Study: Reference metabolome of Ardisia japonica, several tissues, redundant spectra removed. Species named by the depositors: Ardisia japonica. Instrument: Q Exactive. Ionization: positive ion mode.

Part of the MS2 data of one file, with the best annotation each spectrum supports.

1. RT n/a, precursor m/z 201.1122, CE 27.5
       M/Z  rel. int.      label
  119.0858       1000   C9H11+
  137.0961        812  C9H13O+
   95.0861        426   C7H11+
   91.0548        422    C7H7+
  201.1122        378 C10H17O4+ precursor
   93.0705        266    C7H9+
  109.1016        236   C8H13+
   67.0551        209    C5H7+
  101.0238        124  C4H5O3+
  147.0804        104 C10H11O+
  165.0912         95 C10H13O2+
   55.0187         64   C3H3O+
  155.1066         53 C9H15O2+
  118.9675         42
Annotation: Likely formula C10H16O4 ([M+H]+, ion C10H17O4+). (p = 0.96)

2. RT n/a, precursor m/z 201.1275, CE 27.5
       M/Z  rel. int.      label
  173.1326       1000  C13H17+
  201.1274        938 C14H17O+ precursor
  145.1012        462  C11H13+
  186.1039        381 C13H14O+•
  131.0857        363  C10H11+
  158.1091        333 C12H14+•
  133.1013        326  C10H13+
  159.1169        255  C12H15+
  143.0856        240  C11H11+
  119.0859        202   C9H11+
  105.0703        149    C8H9+
  172.0884        123 C12H12O+•
  173.0968        119 C12H13O+
   91.0548         99    C7H7+
  159.0807         99 C11H11O+
   93.0705         96    C7H9+
  129.0701         92   C10H9+
  171.0804         90 C12H11O+
   81.0706         86    C6H9+
  107.0858         86   C8H11+
  144.0935         85
  118.9676         76
  117.0702         73    C9H9+
   95.0860         69   C7H11+
  177.9809         61
  157.1011         53  C12H13+
   67.0551         51    C5H7+
  121.1015         46   C9H13+
Annotation: Ion formula C14H17O+; adduct and structure open. (p = 0.99).
Structure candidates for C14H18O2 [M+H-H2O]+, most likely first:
- Pterosin B, Cc1cc2c(c(C)c1CCO)C(=O)C(C)C2 (6%)
- CC1=C2CC(C)(C)C=C2C(=O)C(O)C12CC2 (4%)
- none of these (90%)

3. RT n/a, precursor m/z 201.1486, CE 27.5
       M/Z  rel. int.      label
  123.1171       1000   C9H15+
   81.0706        529    C6H9+
  145.1013        388
  141.1275        373  C9H17O+
  159.1171        265
   69.0707        232    C5H9+
  109.0652        225   C7H9O+
  183.1381        223 C11H19O2+
  105.0703        214    C8H9+
  107.0860        214   C8H11+
  165.1276        199 C11H17O+
   95.0861        194   C7H11+
  118.9676        163
  121.1016        158   C9H13+
  131.0860        156  C10H11+
  147.1171        152  C11H15+
  119.0859        150   C9H11+
   83.0863        148   C6H11+
   93.0706        144    C7H9+
  177.9804        130
   59.0500        129   C3H7O+
   95.0497        121   C6H7O+
   67.0550        111    C5H7+
   79.0549        104    C6H7+
   71.0500        103   C4H7O+
   85.0656         95   C5H9O+
   99.0446         91  C5H7O2+
  127.0756         82 C7H11O2+
Annotation: Likely formula C11H20O3 ([M+H]+, ion C11H21O3+). (p = 0.94)

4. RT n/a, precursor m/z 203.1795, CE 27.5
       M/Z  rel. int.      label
  203.1794       1000 C15H23+ precursor
  147.1168        630  C11H15+
   81.0705        527    C6H9+
  133.1012        368  C10H13+
   95.0860        355   C7H11+
  105.0703        344    C8H9+
  119.0858        314   C9H11+
  109.1015        311   C8H13+
  175.1482        279  C13H19+
  121.1014        178   C9H13+
  107.0859        154   C8H11+
  161.1325        137  C12H17+
   67.0551        101    C5H7+
   93.0704         88    C7H9+
   91.0547         76    C7H7+
   79.0550         53    C6H7+
   69.0707         50    C5H9+
  123.1170         47   C9H15+
   55.0551         42    C4H7+
  145.1008         27  C11H13+
  131.0856         26  C10H11+
Annotation: Ion formula C15H23+; adduct and structure open. (p = 1.00)

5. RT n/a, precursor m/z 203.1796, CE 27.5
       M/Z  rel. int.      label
  203.1795       1000 C15H23+ precursor
   95.0860        562   C7H11+
  147.1168        490  C11H15+
  105.0703        404    C8H9+
  119.0857        345   C9H11+
  109.1016        338   C8H13+
   81.0706        257    C6H9+
  133.1012        254  C10H13+
  107.0859        224   C8H11+
  121.1014        192   C9H13+
  161.1326        167  C12H17+
   67.0550        147    C5H7+
   93.0704        137    C7H9+
   91.0547        102    C7H7+
  123.1170         97   C9H15+
   69.0706         96    C5H9+
  175.1483         77  C13H19+
   79.0549         74    C6H7+
   55.0551         60    C4H7+
  135.1169         36  C10H15+
   83.0864         33   C6H11+
  145.1016         32  C11H13+
Annotation: Ion formula C15H23+; adduct and structure open. (p = 1.00)

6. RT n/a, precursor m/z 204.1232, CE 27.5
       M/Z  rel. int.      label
   85.0291       1000  C4H5O2+
  204.1229        242 C9H18NO4+ precursor
   60.0817        131  C3H10N+
  145.0496         90  C6H9O4+
  136.1122         80
  168.1384         71
Annotation: Ion formula C9H18NO4+; adduct and structure open. Likely class: Carboxylic acids and derivatives. (p = 1.00)

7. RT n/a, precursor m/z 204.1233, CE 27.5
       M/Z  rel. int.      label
   85.0291       1000  C4H5O2+
  204.1227        263 C9H18NO4+ precursor
   60.0817        133  C3H10N+
  145.0496         97  C6H9O4+
Annotation: Ion formula C9H18NO4+; adduct and structure open. Likely class: Carboxylic acids and derivatives. (p = 1.00)

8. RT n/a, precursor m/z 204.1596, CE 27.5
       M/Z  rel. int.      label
  136.1122       1000  C9H14N+
  168.1384        828 C10H18NO+
   82.0658        350   C5H8N+
  138.1278        346  C9H16N+
   71.0500        261   C4H7O+
  113.0965        250  C7H13O+
  204.1596        172 C10H22NO3+ precursor
   94.0658        155   C6H8N+
   72.0816        146  C4H10N+
   67.0551         75    C5H7+
  154.1228         68 C9H16NO+
  186.1488         65 C10H20NO2+
   83.0498         59   C5H7O+
  108.0812         45  C7H10N+
Annotation: Likely formula C10H21NO3 ([M+H]+, ion C10H22NO3+). (p = 0.95)
